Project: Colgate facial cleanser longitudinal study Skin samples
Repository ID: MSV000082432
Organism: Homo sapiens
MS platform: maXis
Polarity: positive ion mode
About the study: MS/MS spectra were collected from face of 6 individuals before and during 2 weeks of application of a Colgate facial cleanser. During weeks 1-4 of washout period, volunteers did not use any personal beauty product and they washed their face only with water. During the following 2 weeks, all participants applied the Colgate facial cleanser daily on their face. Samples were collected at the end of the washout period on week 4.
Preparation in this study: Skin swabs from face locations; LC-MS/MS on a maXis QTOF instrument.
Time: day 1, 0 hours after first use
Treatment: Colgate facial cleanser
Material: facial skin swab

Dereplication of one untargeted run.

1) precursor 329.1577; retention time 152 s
{95.0869, 88} {107.0488, 999} [C7H7O+] {113.0773, 73} {145.0479, 170} {147.0440, 100} [C9H7O2+]
{149.0946, 553} [C10H13O+] {161.0942, 91} {167.0692, 83} [C9H11O3+] {171.1500, 131} {173.0595, 349} [C11H9O2+]
{177.0546, 99} [C10H9O3+] {185.0924, 83} {195.0776, 92} {197.1010, 112} [C7H17O6+] {199.1434, 380}
{205.0381, 89} {209.0952, 103} [C15H13O+] {215.0717, 115} [C13H11O3+] {215.1053, 168} [C14H15O2+] {216.1203, 77}
{229.1150, 68} {233.0765, 293} {233.1158, 324} [C14H17O3+ loss of C2H8O4] {250.0777, 69} {250.1057, 76}
{257.1228, 86} {275.1277, 256} [C16H19O4+ loss of 3 H2O] {327.0842, 207}
Annotation?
Likely formula C16H24O7 ([M+H]+, ion C16H25O7+).
Possible structures for C16H24O7 [M+H]+ (probability): Rhododendrin, CC(CCc1ccc(O)cc1)OC1OC(CO)C(O)C(O)C1O: 0.38 | CC(O)CCc1ccc(OC2OC(CO)C(O)C(O)C2O)cc1: 0.05 | none of these: 0.57

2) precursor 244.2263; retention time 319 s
{97.1014, 7} [C7H13+] {123.1112, 9} {137.0961, 6} {165.1617, 12} {183.1739, 24} [C12H23O+ loss of C2H7NO]
{207.0566, 5} {226.2133, 42} {227.1992, 104} [C14H27O2+ loss of NH3] {228.2053, 24} {244.2265, 999} [C14H30NO2+ (precursor)]
What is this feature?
Ion formula C14H30NO2+; adduct and structure open.

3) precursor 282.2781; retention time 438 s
{85.0649, 11} [C5H9O+] {95.0853, 20} [C7H11+] {97.1006, 45} [C7H13+] {100.0730, 17} {109.1004, 19} [C8H13+]
{111.1178, 21} [C8H15+] {114.0890, 25} {121.1001, 25} [C9H13+] {123.1171, 15} [C9H15+] {125.0961, 9} [C8H13O+]
{137.1320, 11} [C10H17+] {149.1348, 10} {153.1261, 13} [C10H17O+] {156.1367, 13} {163.1436, 23}
{167.1411, 9} {184.1662, 11} {191.1762, 10} {198.1813, 13} {209.1878, 11}
{225.2200, 72} [C15H29O+ loss of C3H7N] {243.2308, 135} {247.2417, 53} [C18H31+ loss of H2O + NH3] {248.2437, 15} {261.2417, 36}
{265.2512, 159} [C18H33O+ loss of NH3] {266.2551, 37} {282.2776, 999} [C18H36NO+ (precursor)]
What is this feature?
Ion formula C18H36NO+; adduct and structure open.

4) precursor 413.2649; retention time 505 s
{95.0821, 11} {109.0998, 51} {110.0673, 10} {111.1138, 10} {128.1079, 10}
{131.0839, 15} {155.0734, 14} {159.1169, 24} [C12H15+] {160.1220, 13} {165.1341, 11}
{171.0039, 10} {173.1307, 22} {185.0800, 10} [C9H13O4+] {185.1319, 31} [C14H17+] {187.1449, 12}
{189.0152, 54} [C8H6NaO4+] {189.1250, 15} [C11H18NaO+] {200.1464, 10} {203.1375, 10} {226.2169, 14}
{234.2292, 10} {239.1199, 11} {278.1822, 10} {301.1384, 104} [C16H22NaO4+] {302.1371, 25}
{395.3652, 38} {411.2057, 16} {413.2636, 999} [C24H38NaO4+ (precursor)]
Which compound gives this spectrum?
Ion formula C24H38NaO4+; adduct and structure open. Likely class: Benzene and substituted derivatives.
Possible structures for C24H38O4 [M+Na]+ (probability): Diisooctyl phthalate, CC(C)CCCCCOC(=O)c1ccccc1C(=O)OCCCCCC(C)C: 0.18 | Dioctyl Phthalate, CCCCCCCCOC(=O)c1ccccc1C(=O)OCCCCCCCC: 0.12 | none of these: 0.70
